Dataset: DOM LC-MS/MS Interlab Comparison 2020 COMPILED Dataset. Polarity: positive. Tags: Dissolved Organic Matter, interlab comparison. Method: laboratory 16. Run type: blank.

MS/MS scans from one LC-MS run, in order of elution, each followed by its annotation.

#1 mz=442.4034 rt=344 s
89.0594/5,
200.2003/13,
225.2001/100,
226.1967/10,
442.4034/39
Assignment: Not annotated.

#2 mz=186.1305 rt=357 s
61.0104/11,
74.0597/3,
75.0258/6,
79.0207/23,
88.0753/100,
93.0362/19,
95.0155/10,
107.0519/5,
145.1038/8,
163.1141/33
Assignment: Not annotated.

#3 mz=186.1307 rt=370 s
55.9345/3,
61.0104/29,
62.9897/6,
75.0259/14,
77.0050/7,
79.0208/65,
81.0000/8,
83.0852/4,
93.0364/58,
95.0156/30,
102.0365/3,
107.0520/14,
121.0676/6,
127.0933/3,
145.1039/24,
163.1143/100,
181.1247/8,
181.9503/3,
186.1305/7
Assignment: No annotation.

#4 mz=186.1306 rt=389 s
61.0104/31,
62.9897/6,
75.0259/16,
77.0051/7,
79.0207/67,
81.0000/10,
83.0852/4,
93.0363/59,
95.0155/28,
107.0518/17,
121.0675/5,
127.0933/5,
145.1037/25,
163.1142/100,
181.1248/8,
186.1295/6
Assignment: Unknown.

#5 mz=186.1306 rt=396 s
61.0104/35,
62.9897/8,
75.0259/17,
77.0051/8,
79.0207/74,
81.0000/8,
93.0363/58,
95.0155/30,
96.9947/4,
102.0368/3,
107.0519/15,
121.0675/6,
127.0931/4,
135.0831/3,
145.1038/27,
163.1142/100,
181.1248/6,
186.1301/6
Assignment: No confident match or formula.

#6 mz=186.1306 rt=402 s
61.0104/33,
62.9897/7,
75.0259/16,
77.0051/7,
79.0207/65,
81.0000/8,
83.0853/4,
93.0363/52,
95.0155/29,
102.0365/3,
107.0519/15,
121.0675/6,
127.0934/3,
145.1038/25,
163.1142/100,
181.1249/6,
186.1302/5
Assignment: Unknown.

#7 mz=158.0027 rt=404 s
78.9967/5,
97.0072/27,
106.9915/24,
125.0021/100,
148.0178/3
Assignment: Not annotated.

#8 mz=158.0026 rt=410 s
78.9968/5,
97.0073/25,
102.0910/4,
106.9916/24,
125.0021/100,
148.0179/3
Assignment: Unassigned.

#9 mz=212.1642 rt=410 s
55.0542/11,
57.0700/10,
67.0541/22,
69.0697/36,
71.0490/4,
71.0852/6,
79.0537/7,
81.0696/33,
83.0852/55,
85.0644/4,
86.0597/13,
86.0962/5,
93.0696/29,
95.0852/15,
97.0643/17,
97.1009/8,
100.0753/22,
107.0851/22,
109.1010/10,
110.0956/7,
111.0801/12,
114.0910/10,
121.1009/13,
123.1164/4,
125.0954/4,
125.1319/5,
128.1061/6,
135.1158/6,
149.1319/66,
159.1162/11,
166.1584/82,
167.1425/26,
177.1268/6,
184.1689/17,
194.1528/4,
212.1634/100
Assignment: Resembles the [M+H-H2O]+ spectrum of Dodecanedioic acid (O=C(O)CCCCCCCCCCC(=O)O, m/z 213.1485); the precursor differs by +HN -O. Ion formula C12H22NO2+. The link is tentative.
Peaks: 55.0542: C4H7+; 57.0700: C4H9+; 67.0541: C5H7+; 69.0697: C5H9+; 71.0490: C4H7O+; 71.0852: C5H11+; 79.0537: C6H7+; 81.0696: C6H9+; 83.0852: C6H11+; 85.0644: C5H9O+; 93.0696: C7H9+; 95.0852: C7H11+; 97.0643: C6H9O+; 97.1009: C7H13+; 107.0851: C8H11+; 109.1010: C8H13+; 110.0956: C7H12N+; 111.0801: C7H11O+; 114.0910: C6H12NO+ loss of C6H10O; 121.1009: C9H13+ loss of C3H9NO2; 123.1164: C9H15+ loss of C3H7NO2; 125.0954: C8H13O+ loss of C4H9NO; 125.1319: C9H17+ loss of C3H5NO2; 135.1158: C10H15+ loss of C2H7NO2; 149.1319: C11H17+ loss of CH5NO2; 159.1162: C12H15+ loss of 2 H2O + NH3; 166.1584: C11H20N+ loss of CH2O2; 167.1425: C11H19O+ loss of CH3NO; 212.1634: C12H22NO2+ (precursor)

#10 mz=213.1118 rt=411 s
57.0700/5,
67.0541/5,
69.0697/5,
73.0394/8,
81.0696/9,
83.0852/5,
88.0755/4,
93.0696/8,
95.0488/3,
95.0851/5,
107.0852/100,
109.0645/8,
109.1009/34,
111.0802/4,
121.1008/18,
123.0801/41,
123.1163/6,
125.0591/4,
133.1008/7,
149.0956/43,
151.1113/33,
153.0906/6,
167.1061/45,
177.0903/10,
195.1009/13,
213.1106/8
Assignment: Ion formula C11H17O4+; adduct and structure open.
Peaks: 57.0700: C4H9+; 67.0541: C5H7+; 69.0697: C5H9+; 81.0696: C6H9+; 83.0852: C6H11+; 93.0696: C7H9+; 95.0851: C7H11+; 107.0852: C8H11+; 109.0645: C7H9O+; 109.1009: C8H13+; 121.1008: C9H13+ loss of C2H4O4; 123.0801: C8H11O+ loss of C3H6O3; 123.1163: C9H15+ loss of C2H2O4; 133.1008: C10H13+ loss of CH4O4; 149.0956: C10H13O+ loss of CH2O2 + H2O; 151.1113: C10H15O+ loss of CH2O3; 153.0906: C9H13O2+ loss of C2H4O2; 167.1061: C10H15O2+ loss of CH2O2; 177.0903: C11H13O2+ loss of 2 H2O; 195.1009: C11H15O3+ loss of H2O; 213.1106: C11H17O4+ (precursor)
